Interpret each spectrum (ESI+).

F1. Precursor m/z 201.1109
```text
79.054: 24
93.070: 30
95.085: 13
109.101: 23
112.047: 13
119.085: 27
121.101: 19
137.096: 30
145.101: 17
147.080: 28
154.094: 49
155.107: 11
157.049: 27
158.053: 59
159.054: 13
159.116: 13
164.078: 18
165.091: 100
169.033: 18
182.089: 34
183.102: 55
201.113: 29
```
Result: Likely formula C10H16O4 ([M+H]+, ion C10H17O4+). Estimated probability 0.94. It comes off at 292 s.

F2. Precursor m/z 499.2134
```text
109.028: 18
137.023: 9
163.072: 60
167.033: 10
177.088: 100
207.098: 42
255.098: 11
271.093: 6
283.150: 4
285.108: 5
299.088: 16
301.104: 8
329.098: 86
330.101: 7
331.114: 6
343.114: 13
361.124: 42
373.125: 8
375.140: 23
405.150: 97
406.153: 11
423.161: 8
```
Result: Not annotated. It comes off at 304 s.

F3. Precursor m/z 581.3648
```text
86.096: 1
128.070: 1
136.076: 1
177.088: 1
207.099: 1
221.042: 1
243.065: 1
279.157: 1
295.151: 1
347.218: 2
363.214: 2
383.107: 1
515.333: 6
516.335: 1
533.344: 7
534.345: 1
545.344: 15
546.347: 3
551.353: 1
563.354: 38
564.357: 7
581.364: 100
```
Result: Likely formula C30H54O9 ([M+Na]+, ion C30H54NaO9+). Estimated probability 0.96. It comes off at 302 s.

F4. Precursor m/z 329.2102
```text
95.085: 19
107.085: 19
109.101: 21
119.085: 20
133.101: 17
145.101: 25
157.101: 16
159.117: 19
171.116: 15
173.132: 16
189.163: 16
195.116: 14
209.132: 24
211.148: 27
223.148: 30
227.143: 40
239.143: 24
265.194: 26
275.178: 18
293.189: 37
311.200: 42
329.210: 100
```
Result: The ion is C21H29O3+. Estimated probability 1.00. It comes off at 285 s.

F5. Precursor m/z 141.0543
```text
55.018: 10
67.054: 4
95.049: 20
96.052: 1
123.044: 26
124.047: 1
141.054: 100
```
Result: Main product ions: 123.044 C7H7O2+, 95.049 C6H7O+. The ion is C7H9O3+. Estimated probability 1.00. It comes off at 305 s.

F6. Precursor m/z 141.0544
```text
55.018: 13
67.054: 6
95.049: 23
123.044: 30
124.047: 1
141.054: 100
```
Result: The ion is C7H9O3+. Estimated probability 1.00. It comes off at 283 s.

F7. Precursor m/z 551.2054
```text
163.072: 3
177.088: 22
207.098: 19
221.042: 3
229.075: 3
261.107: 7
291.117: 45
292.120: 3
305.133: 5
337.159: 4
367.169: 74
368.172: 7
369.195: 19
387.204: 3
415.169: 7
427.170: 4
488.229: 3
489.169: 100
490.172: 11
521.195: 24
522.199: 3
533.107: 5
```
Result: Not annotated. It comes off at 281 s.

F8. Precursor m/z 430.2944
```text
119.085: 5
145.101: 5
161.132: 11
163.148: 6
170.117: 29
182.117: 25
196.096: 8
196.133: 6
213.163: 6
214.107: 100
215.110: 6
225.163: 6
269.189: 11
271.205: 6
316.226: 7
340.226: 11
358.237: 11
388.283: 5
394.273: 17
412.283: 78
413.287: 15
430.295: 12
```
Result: Level 2: C26H39NO4 | [M+H]+ | CCC(C)c1c(O)c(C(=O)C2C3C(C)CC(C)CC3C=CC2C2(C)OC2C)c(O)n1C. It comes off at 298 s.

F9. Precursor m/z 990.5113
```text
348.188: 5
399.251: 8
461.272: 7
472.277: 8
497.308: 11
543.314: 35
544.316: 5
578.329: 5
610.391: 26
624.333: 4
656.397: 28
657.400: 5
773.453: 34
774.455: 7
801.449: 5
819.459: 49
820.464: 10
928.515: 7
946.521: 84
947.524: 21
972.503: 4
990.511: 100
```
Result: Not annotated. It comes off at 303 s.

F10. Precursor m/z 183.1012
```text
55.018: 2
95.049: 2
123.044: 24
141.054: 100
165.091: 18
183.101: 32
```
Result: The ion is C10H15O3+. Estimated probability 1.00. It comes off at 285 s.

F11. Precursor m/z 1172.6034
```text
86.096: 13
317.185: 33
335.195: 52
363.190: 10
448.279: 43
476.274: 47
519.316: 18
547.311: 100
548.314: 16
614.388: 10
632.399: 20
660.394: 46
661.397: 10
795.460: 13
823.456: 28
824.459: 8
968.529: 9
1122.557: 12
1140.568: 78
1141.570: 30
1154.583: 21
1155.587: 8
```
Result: No confident match or formula. It comes off at 298 s.

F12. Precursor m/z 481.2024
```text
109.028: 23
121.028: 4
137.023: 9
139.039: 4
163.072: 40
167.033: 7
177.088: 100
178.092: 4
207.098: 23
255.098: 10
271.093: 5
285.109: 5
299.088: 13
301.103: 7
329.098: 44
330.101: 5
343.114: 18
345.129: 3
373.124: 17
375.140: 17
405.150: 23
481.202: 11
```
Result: Not annotated. It comes off at 304 s.

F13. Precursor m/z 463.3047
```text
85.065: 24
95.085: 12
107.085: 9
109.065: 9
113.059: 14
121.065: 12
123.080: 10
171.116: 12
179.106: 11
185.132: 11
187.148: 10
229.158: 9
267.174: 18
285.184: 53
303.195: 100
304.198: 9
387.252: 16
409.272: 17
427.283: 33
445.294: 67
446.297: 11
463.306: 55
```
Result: The ion is C27H43O6+. Likely class: Steroids and steroid derivatives. Estimated probability 1.00. It comes off at 286 s.

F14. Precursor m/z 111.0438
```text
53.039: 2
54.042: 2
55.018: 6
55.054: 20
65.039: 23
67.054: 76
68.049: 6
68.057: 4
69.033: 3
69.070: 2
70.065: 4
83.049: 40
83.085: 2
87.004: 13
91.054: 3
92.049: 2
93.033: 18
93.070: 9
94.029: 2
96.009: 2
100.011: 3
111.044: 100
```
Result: The ion is C6H7O2+. Estimated probability 1.00. It comes off at 303 s.

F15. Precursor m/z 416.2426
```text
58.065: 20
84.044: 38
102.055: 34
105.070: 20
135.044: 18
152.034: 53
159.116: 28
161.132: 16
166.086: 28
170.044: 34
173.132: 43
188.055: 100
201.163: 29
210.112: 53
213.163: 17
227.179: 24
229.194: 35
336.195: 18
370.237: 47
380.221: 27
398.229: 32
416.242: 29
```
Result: Fragment formulas: 210.112 C11H16NO3+, 188.055 C7H10NO5+. Likely formula C24H33NO5 ([M+H]+, ion C24H34NO5+). Estimated probability 0.99. It comes off at 293 s.

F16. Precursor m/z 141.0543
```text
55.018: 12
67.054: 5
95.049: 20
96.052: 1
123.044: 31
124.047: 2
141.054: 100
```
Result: Fragment formulas: 123.044 C7H7O2+, 95.049 C6H7O+, 67.054 C5H7+, 55.018 C3H3O+. The ion is C7H9O3+. Estimated probability 1.00. It comes off at 294 s.

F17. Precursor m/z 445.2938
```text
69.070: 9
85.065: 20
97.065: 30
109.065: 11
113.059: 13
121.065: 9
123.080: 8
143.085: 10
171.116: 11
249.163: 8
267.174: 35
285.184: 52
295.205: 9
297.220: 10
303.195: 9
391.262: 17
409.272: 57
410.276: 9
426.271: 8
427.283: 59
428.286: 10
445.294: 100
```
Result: The ion is C27H41O5+. Estimated probability 1.00. It comes off at 305 s.

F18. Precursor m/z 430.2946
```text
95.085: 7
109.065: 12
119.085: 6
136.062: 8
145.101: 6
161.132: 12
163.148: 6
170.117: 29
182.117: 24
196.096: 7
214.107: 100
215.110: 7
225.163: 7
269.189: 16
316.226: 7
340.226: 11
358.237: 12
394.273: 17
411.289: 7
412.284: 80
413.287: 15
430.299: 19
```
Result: Main product ions: 412.284 C26H38NO3+, 394.273 C26H36NO2+, 214.107 C10H16NO4+, 182.117 C10H16NO2+, 170.117 C9H16NO2+, 161.132 C12H17+. Level 2: C26H39NO4 | [M+H]+ | CCC(C)c1c(O)c(C(=O)C2C3C(C)CC(C)CC3C=CC2C2(C)OC2C)c(O)n1C. It comes off at 288 s.

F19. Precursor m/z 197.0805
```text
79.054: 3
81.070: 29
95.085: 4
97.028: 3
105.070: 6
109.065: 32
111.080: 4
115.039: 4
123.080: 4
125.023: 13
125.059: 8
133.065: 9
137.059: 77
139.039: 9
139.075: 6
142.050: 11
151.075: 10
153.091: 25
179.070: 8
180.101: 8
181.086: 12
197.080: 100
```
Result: Likely formula C10H12O4 ([M+H]+, ion C10H13O4+). Estimated probability 0.92. It comes off at 282 s.

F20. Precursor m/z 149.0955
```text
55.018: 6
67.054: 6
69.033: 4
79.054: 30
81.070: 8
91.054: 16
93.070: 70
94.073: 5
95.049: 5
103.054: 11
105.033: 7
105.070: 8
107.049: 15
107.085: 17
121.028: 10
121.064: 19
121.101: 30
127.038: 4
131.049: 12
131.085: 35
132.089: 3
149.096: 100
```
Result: Fragments: 131.085 C10H11+, 93.070 C7H9+. The ion is C10H13O+. Estimated probability 1.00. It comes off at 308 s.

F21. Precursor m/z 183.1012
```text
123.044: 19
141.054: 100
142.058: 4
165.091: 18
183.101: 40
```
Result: Assigned ions: 165.091 C10H13O2+, 141.054 C7H9O3+, 123.044 C7H7O2+. The ion is C10H15O3+. Estimated probability 1.00. It comes off at 306 s.

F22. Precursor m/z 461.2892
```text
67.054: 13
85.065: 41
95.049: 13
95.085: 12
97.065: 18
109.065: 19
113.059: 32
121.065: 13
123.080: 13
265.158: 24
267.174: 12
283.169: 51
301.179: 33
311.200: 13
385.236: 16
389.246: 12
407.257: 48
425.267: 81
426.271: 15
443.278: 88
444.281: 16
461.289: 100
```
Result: The ion is C27H41O6+. Estimated probability 1.00. It comes off at 290 s.

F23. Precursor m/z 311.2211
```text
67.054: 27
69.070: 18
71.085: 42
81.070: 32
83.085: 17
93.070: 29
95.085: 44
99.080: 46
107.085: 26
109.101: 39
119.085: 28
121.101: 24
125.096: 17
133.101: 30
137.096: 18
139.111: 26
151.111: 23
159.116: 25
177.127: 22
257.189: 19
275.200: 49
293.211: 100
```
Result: The ion is C18H31O4+. Estimated probability 1.00. It comes off at 298 s.

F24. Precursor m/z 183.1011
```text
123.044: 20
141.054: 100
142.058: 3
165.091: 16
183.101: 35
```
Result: The ion is C10H15O3+. Estimated probability 1.00. It comes off at 296 s.

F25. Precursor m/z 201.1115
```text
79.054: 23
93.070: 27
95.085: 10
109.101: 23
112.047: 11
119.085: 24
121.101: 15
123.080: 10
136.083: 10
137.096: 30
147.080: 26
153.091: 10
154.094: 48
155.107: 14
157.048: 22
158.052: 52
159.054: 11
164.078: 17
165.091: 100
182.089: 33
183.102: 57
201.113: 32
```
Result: Likely formula C10H16O4 ([M+H]+, ion C10H17O4+). Estimated probability 0.95. It comes off at 302 s.

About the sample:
Sample origin: Alternaria
Acquired on: Q Exactive
This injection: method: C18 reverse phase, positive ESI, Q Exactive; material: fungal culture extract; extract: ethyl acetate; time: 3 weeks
Study: Chemical and Genetic Fungal Diversity
Repository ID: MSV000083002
